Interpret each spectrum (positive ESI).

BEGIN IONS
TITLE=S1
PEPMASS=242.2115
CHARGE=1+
95.0856 100 C7H11+
109.1012 85 C8H13+
189.1643 78 C14H21+
81.0700 66 C6H9+
97.1012 57 C7H13+
242.2122 41 precursor
133.1011 37 C10H13+
123.1169 31 C9H15+
83.0857 30 C6H11+
207.1745 30 C14H23O+
121.1013 22 C9H13+
107.0856 22 C8H11+
111.1171 20 C8H15+
119.0859 19 C9H11+
END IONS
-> Composition C14H28NO2+; not identified further. (p = 1.00). Observed at 592 s.

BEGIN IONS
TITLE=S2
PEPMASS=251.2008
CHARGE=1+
251.2009 100 precursor
95.0856 34 C7H11+
109.1014 27 C8H13+
135.1170 25 C10H15+
81.0702 24 C6H9+
107.0854 23 C8H11+
175.1482 22 C13H19+
97.0650 20 C6H9O+
93.0701 20 C7H9+
121.1012 17 C9H13+
133.1012 14 C10H13+
119.0856 12 C9H11+
145.1012 12
233.1527 11
END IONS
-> Composition C16H27O2+; not identified further. (p = 1.00). Observed at 572 s.
Structure candidates for C16H26O2 [M+H]+, most likely first: Sclareolide, CC1(C)CCCC2(C)C1CCC1(C)OC(=O)CC12 0.19 | hexadeca-6,10-diene-2,15-dione, CC(=O)CCCC=CCCC=CCCCC(C)=O 0.08 | not listed 0.73

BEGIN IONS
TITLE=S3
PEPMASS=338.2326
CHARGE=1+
321.2060 100 C19H29O4+
293.2112 79 C18H29O3+
123.1168 40 C9H15+
275.2009 38 C18H27O2+
338.2340 31 precursor
201.1637 20 C15H21+
257.1901 9 C18H25O+
303.1968 7 C19H27O3+
109.1016 6 C8H13+
183.1014 6 C10H15O3+
321.1707 6
237.1485 5 C14H21O3+
95.0856 5 C7H11+
145.1013 5 C11H13+
END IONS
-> Ion C19H32NO4+, likely [M+NH4]+ of C19H28O4; structure open. (p = 0.98). Observed at 562 s.

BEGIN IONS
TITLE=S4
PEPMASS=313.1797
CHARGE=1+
313.1783 100 precursor
295.1693 20 C20H23O2+
121.1011 12 C9H13+
267.1740 12 C19H23O+
123.0806 12 C8H11O+
253.1593 10 C18H21O+
183.1171 9 C14H15+
211.1116 8 C15H15O+
81.0700 8 C6H9+
225.1276 7 C16H17O+
95.0856 7 C7H11+
119.0856 7 C9H11+
169.1010 7 C13H13+
185.1323 7 C14H17+
END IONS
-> Composition C20H25O3+; not identified further. (p = 0.99). Observed at 572 s.

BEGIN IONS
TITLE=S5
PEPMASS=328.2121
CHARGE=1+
311.1863 100 C17H27O5+
265.1803 61 C16H25O3+
111.0806 43 C7H11O+
255.1229 34 C13H19O5+
199.0602 28 C9H11O5+
112.0839 27
209.1207 22 C15H15N+•
293.2114 16
293.1750 12 C17H25O4+
208.1052 11
113.0862 11
207.1018 10
191.1072 10
109.1013 9 C8H13+
END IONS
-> Composition C17H30NO5+; not identified further. (p = 0.98). Observed at 587 s.

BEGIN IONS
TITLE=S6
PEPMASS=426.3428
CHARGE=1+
117.0911 100 C6H13O2+
175.1333 43 C9H19O3+
385.1999 16
233.1748 14 C12H25O4+
101.0962 9 C6H13O+
115.0758 9 C6H11O2+
409.3162 7 C21H45O7+
159.1385 7 C9H19O2+
95.0857 6 C7H11+
229.1217 5
99.0804 5 C6H11O+
107.0855 5 C8H11+
85.0649 5 C5H9O+
123.0801 4 C8H11O+
END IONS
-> Ion C21H48NO7+, likely [M+NH4]+ of C21H44O7; structure open. Class: Organooxygen compounds. (p = 0.96). Observed at 567 s.
Structure candidates for C21H44O7 [M+NH4]+, most likely first: CC(O)COC(C)COC(C)COC(C)COC(C)COC(C)COC(C)C (in silico) 0.14 | CC(C)OC(C)COC(C)COC(C)COC(C)COC(C)COC(C)CO 0.06 | CCCOCC(C)OCC(C)OCC(C)OCC(C)OCC(C)OCC(C)O (in silico) 0.05 | CCCOC(C)COC(C)COC(C)COC(C)COC(C)COC(C)CO (in silico) 0.03 | not listed 0.72

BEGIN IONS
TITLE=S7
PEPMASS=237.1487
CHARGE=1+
173.1327 100 C13H17+
237.1487 80 precursor
219.1382 55 C14H19O2+
177.1275 48 C12H17O+
121.1013 37 C9H13+
133.1013 36 C10H13+
191.1433 28 C13H19O+
149.1327 20 C11H17+
99.0442 16 C5H7O2+
201.1276 15 C14H17O+
175.1483 13 C13H19+
85.0649 12 C5H9O+
105.0700 12 C8H9+
131.0857 11 C10H11+
END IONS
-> Ion C14H21O3+, likely [M+H]+ of C14H20O3; structure open. (p = 0.92). Observed at 568 s.

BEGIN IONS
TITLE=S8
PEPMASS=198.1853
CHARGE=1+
198.1854 100 precursor
91.0543 83 C7H7+
115.9643 48
163.1486 23 C12H19+
83.0858 23 C6H11+
133.9755 21
181.1590 15 C12H21O+
86.0603 11 C4H8NO+
97.1014 11 C7H13+
151.9789 10
97.0649 8 C6H9O+
107.0858 8 C8H11+
114.0913 7 C6H12NO+
156.9915 7
END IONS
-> Composition C12H24NO+; not identified further. Possibly formed in the source. (p = 0.99). Observed at 591 s.

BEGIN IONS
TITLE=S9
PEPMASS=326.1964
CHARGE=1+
111.0804 100 C7H11O+
207.1016 36 C12H15O3+
179.1067 16 C11H15O2+
225.1122 10 C12H17O4+
326.1966 10 precursor
119.0855 6 C9H11+
151.1118 6 C10H15O+
309.1698 6 C17H25O5+
95.0855 6 C7H11+
97.0648 6 C6H9O+
165.0910 5 C10H13O2+
101.0234 5 C4H5O3+
125.0961 5 C8H13O+
223.1329 5 C13H19O3+
END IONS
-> Tentative composition C17H28NO5+. (p = 0.88). Observed at 587 s.

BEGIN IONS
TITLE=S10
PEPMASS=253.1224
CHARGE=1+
235.1120 100 C17H15O+
175.0755 89 C11H11O2+
253.1225 68 precursor
207.0807 11 C15H11O+
105.0336 6 C7H5O+
220.0885 5
END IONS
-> Ion C17H17O2+, likely [M+H]+ of C17H16O2; structure open. (p = 0.99). Observed at 589 s.

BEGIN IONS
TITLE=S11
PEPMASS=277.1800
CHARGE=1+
147.1169 100 C11H15+
277.1790 32 precursor
199.1481 14 C15H19+
245.1537 12 C16H21O2+
259.1693 11 C17H23O2+
141.0547 10 C7H9O3+
171.1169 9 C13H15+
135.1170 8 C10H15+
159.1171 7 C12H15+
133.1013 6 C10H13+
119.0857 6 C9H11+
109.1013 5 C8H13+
157.1011 5 C12H13+
173.1328 5 C13H17+
END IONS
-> Composition C17H25O3+; not identified further. (p = 1.00). Observed at 594 s.

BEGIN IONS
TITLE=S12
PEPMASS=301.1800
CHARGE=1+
301.1801 100 precursor
283.1698 34 C19H23O2+
147.1170 24 C11H15+
95.0857 22 C7H11+
255.1748 21 C18H23O+
171.1171 18 C13H15+
107.0856 18 C8H11+
133.1012 17 C10H13+
179.0706 16 C10H11O3+
121.1012 16 C9H13+
109.1014 15 C8H13+
119.0858 15 C9H11+
135.0805 15 C9H11O+
145.1012 14 C11H13+
END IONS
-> Composition C19H25O3+; not identified further. (p = 1.00). Observed at 568 s.

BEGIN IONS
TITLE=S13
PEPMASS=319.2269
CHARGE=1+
93.0700 100 C7H9+
133.1013 96 C10H13+
151.1119 60 C10H15O+
319.2261 29 precursor
107.0856 28 C8H11+
185.1326 21 C14H17+
301.2168 20 C20H29O2+
121.1013 19 C9H13+
225.1645 15 C17H21+
95.0856 15 C7H11+
105.0702 14 C8H9+
147.1168 14 C11H15+
243.1747 14 C17H23O+
283.2061 14 C20H27O+
END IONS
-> Composition C20H31O3+; not identified further. (p = 1.00). Observed at 590 s.

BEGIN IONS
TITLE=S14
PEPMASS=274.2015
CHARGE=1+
243.1595 100 C13H23O4+
161.1327 29 C12H17+
179.1432 20 C12H19O+
189.1275 10 C13H17O+
207.1382 9 C13H19O2+
95.0857 8 C7H11+
257.1752 6 C14H25O4+
225.1486 6 C13H21O3+
171.1168 6 C13H15+
119.0856 6 C9H11+
81.0702 6 C6H9+
123.0805 5 C8H11O+
133.1011 4 C10H13+
137.1328 4 C10H17+
END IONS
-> Composition C14H28NO4+; not identified further. (p = 1.00). Observed at 578 s.

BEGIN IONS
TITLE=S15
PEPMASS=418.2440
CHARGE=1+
401.2175 100 C20H33O8+
201.1122 65 C10H17O4+
111.0441 24 C6H7O2+
129.0547 18 C6H9O3+
101.0598 9 C5H9O2+
273.1698 8 C14H25O5+
147.0652 8 C6H11O4+
183.1016 7 C10H15O3+
255.1591 6 C14H23O4+
83.0493 4 C5H7O+
END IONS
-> Composition C20H36NO8+; not identified further. Class: Carboxylic acids and derivatives. (p = 1.00). Observed at 586 s.

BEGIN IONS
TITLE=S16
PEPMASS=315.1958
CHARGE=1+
315.1956 100 precursor
297.1854 38 C20H25O2+
269.1902 19 C19H25O+
159.1169 13 C12H15+
213.1271 12 C15H17O+
171.1171 11 C13H15+
95.0855 11 C7H11+
269.1544 11 C18H21O2+
145.1012 11 C11H13+
209.1319 11 C16H17+
255.1748 10 C18H23O+
107.0857 10 C8H11+
227.1425 10 C16H19O+
279.1744 10 C20H23O+
END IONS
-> Composition C20H27O3+; not identified further. (p = 1.00). Observed at 574 s.

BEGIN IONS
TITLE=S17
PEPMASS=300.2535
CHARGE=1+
109.1013 100 C8H13+
149.1326 64 C11H17+
83.0857 52 C6H11+
95.0856 51 C7H11+
123.1168 43 C9H15+
121.1013 34 C9H13+
107.0856 31 C8H11+
135.1169 29 C10H15+
205.1952 26 C15H25+
189.1638 25 C14H21+
119.0856 24 C9H11+
265.2166 23 C17H29O2+
282.2793 18
125.0962 17 C8H13O+
END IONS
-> Ion C17H34NO3+, likely [M+NH4]+ of C17H30O3; structure open. (p = 0.95). Observed at 594 s.

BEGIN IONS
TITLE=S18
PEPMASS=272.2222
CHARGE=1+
240.1961 100 C14H26NO2+
194.1907 23 C13H24N+
177.1640 18 C13H21+
95.0857 16 C7H11+
237.1854 14 C15H25O2+
121.1014 12 C9H13+
195.1744 10 C13H23O+
81.0701 8 C6H9+
135.1167 8 C10H15+
254.2478 7
97.1013 6 C7H13+
109.1013 6 C8H13+
187.1484 6 C14H19+
93.0699 6 C7H9+
END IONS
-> Composition C15H30NO3+; not identified further. (p = 1.00). Observed at 580 s.

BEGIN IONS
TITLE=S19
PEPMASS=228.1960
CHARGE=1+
95.0856 100 C7H11+
175.1483 68 C13H19+
109.1013 61 C8H13+
81.0701 38 C6H9+
83.0857 36 C6H11+
193.1588 27 C13H21O+
97.1012 27 C7H13+
133.1013 21 C10H13+
119.0856 18 C9H11+
147.1169 13 C11H15+
151.1482 12 C11H19+
228.1963 12 precursor
93.0700 12 C7H9+
111.0806 10 C7H11O+
END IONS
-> Composition C13H26NO2+; not identified further. Class: Fatty Acyls. (p = 1.00). Observed at 563 s.

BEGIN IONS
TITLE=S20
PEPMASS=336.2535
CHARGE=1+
93.0700 100 C7H9+
133.1013 94 C10H13+
151.1120 66 C10H15O+
107.0856 21 C8H11+
336.2527 18 precursor
319.1908 18
185.1330 17
225.1638 15 C17H21+
85.0649 15 C5H9O+
243.1750 15 C17H23O+
95.0856 13 C7H11+
121.1014 13 C9H13+
105.0702 13 C8H9+
301.2162 13 C20H29O2+
END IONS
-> Ion C20H34NO3+, likely [M+NH4]+ of C20H30O3; structure open. (p = 0.91). Observed at 591 s.

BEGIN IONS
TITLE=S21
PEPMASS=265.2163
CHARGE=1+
109.1013 100 C8H13+
95.0856 67 C7H11+
265.2167 67 precursor
149.1326 65 C11H17+
149.0235 54
119.0856 53 C9H11+
123.1170 52 C9H15+
107.0857 45 C8H11+
189.1638 45 C14H21+
133.1013 40 C10H13+
81.0701 36 C6H9+
159.1171 35
121.1012 34 C9H13+
151.1482 33 C11H19+
END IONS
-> Composition C17H29O2+; not identified further. (p = 0.99). Observed at 595 s.

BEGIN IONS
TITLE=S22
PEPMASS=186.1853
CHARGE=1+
186.1853 100 precursor
88.0758 18 C4H10NO+
102.0914 11 C5H12NO+
116.1070 3 C6H14NO+
130.1230 1 C7H16NO+
100.0757 1 C5H10NO+
83.0857 1 C6H11+
95.0857 1 C7H11+
85.1012 1
END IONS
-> Composition C11H24NO+; not identified further. (p = 1.00). Observed at 583 s.

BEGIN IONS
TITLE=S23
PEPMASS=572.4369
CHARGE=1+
117.0911 100 C6H13O2+
175.1333 38 C9H19O3+
115.0756 14 C6H11O2+
131.1066 13 C7H15O2+
99.0806 10 C6H11O+
87.0444 9 C4H7O2+
233.1750 8 C12H25O4+
140.0690 7
189.1485 6 C10H21O3+
203.1077 6 C13H15O2+
91.8706 6
449.1885 6
END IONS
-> Ion C28H62NO10+, likely [M+NH4]+ of C28H58O10; structure open. (p = 0.95). Observed at 577 s.
Structure candidates for C28H58O10 [M+NH4]+, most likely first: COCC(C)OCC(C)OCC(C)OCC(C)OCC(C)OCC(C)OCC(C)OCC(C)OCC(C)O 0.41 | COC(C)COC(C)COC(C)COC(C)COC(C)COC(C)COC(C)COC(C)COC(C)CO 0.28 | not listed 0.31

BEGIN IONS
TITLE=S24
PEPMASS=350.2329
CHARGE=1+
315.1957 100 C20H27O3+
297.1853 39 C20H25O2+
333.2057 31 C20H29O4+
215.1434 25 C15H19O+
350.2340 24 precursor
213.1274 15
269.1900 15 C19H25O+
287.2006 14 C19H27O2+
255.1748 13 C18H23O+
273.1853 9 C18H25O2+
81.0700 9 C6H9+
173.1326 8 C13H17+
214.1357 7
187.1484 7 C14H19+
END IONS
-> Ion C20H32NO4+, likely [M+NH4]+ of C20H28O4; structure open. (p = 0.99). Observed at 573 s.

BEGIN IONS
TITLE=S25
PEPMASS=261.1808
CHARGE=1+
128.1071 100 C7H14NO+
185.1776 81
142.1228 77 C8H16NO+
86.0602 52 C4H8NO+
98.0727 48
114.0915 38 C6H12NO+
100.0758 26 C5H10NO+
261.1821 25 precursor
156.1385 20 C9H18NO+
115.0993 14
163.1482 9
81.0701 7 C6H9+
198.1853 7
95.0856 7 C7H11+
END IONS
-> Ion C12H25N2O4+, likely [M+H]+ of C12H24N2O4; structure open. (p = 0.91). Observed at 579 s.

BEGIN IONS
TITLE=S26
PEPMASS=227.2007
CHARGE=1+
95.0856 100 C7H11+
109.1013 95 C8H13+
151.1482 83 C11H19+
191.1794 65 C14H23+
121.1012 60 C9H13+
149.1326 53 C11H17+
135.1168 49
123.1168 46 C9H15+
186.1853 45
107.0856 37 C8H11+
83.0857 27 C6H11+
81.0700 22 C6H9+
85.0649 17 C5H9O+
93.0699 12 C7H9+
END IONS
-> Composition C14H27O2+; not identified further. (p = 1.00). Observed at 584 s.

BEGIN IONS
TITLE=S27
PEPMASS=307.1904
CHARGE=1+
167.0705 100 C9H11O3+
289.1803 49 C18H25O3+
307.1896 28 precursor
121.1013 26 C9H13+
249.1829 18
243.1747 13 C17H23O+
127.0755 13 C7H11O2+
261.1855 12 C17H25O2+
149.0599 11 C9H9O2+
271.1699 10 C18H23O2+
169.0862 9 C9H13O3+
123.0805 8 C8H11O+
95.0857 8 C7H11+
203.1436 8 C14H19O+
END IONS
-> Composition C18H27O4+; not identified further. (p = 1.00). Observed at 578 s.

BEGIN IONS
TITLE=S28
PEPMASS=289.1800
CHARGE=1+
289.1798 100 precursor
271.1693 45 C18H23O2+
243.1750 27 C17H23O+
229.1591 20 C16H21O+
149.0599 19 C9H9O2+
185.1326 19 C14H17+
187.1118 19 C13H15O+
121.1014 15 C9H13+
173.0964 15 C12H13O+
167.0704 14 C9H11O3+
159.1171 14 C12H15+
171.1171 14 C13H15+
107.0857 14 C8H11+
225.1641 13 C17H21+
END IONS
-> Composition C18H25O3+; not identified further. (p = 0.99). Observed at 579 s.

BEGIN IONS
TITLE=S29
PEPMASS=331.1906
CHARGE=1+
331.1895 100 precursor
313.1802 33 C20H25O3+
98.9843 23
285.1852 17 C19H25O2+
295.1695 13 C20H23O2+
271.1693 13 C18H23O2+
314.1842 12
151.1120 11 C10H15O+
107.0855 10 C8H11+
109.1014 10 C8H13+
81.0702 10 C6H9+
171.1169 10 C13H15+
133.1014 9 C10H13+
95.0857 9 C7H11+
END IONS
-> Composition C20H27O4+; not identified further. (p = 0.99). Observed at 571 s.

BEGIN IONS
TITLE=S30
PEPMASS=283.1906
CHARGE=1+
247.1696 100 C16H23O2+
211.1483 76 C16H19+
265.1811 43
229.1591 27 C16H21O+
145.1014 24 C11H13+
131.0857 22 C10H11+
97.0650 18 C6H9O+
121.1012 18 C9H13+
93.0701 17 C7H9+
133.1009 17 C10H13+
109.0651 17 C7H9O+
181.1222 17 C11H17O2+
119.0856 16 C9H11+
107.0858 16 C8H11+
END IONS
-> Composition C16H27O4+; not identified further. (p = 1.00). Observed at 565 s.

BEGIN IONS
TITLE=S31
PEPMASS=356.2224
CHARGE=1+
315.1953 100 C20H27O3+
294.2220 55 C21H28N+
320.2013 35 C22H26NO+
338.2131 22
356.2244 21 precursor
297.1932 16
275.1425 12 C20H19O+
315.1588 9
302.1901 8 C22H24N+
247.1490 7 C19H19+
109.1012 6 C8H13+
321.2038 6
187.1483 5 C14H19+
95.0857 5 C7H11+
END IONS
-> Composition C22H30NO3+; not identified further. (p = 0.99). Observed at 569 s.

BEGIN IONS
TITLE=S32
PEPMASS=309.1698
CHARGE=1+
111.0806 100 C7H11O+
207.1019 84 C12H15O3+
97.0649 32 C6H9O+
179.1069 24 C11H15O2+
119.0856 17 C9H11+
95.0857 17 C7H11+
151.1120 15 C10H15O+
101.0235 13 C4H5O3+
123.0805 12 C8H11O+
93.0699 12 C7H9+
121.1014 12 C9H13+
161.0966 12 C11H13O+
107.0856 12 C8H11+
133.1011 11 C10H13+
END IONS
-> Composition C17H25O5+; not identified further. (p = 0.97). Observed at 588 s.

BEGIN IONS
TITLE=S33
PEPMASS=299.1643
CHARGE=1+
299.1643 100 precursor
137.0598 20 C8H9O2+
215.1070 11 C14H15O2+
197.0961 11 C14H13O+
253.1590 9 C18H21O+
171.1170 8 C13H15+
211.1483 8 C16H19+
281.1538 8 C19H21O2+
83.0493 8 C5H7O+
225.1635 6 C17H21+
173.0964 6 C12H13O+
239.1430 4 C17H19O+
169.1015 4 C13H13+
119.0858 4 C9H11+
END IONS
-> Composition C19H23O3+; not identified further. (p = 1.00). Observed at 571 s.

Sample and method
Source given for the study: environmental samples
Mass spectrometer: Q Exactive
Extract: solid phase extraction (PPL), methanol
Method: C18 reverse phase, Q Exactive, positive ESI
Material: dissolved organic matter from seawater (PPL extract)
Project: Lab ETNP 2017 and 2018
MassIVE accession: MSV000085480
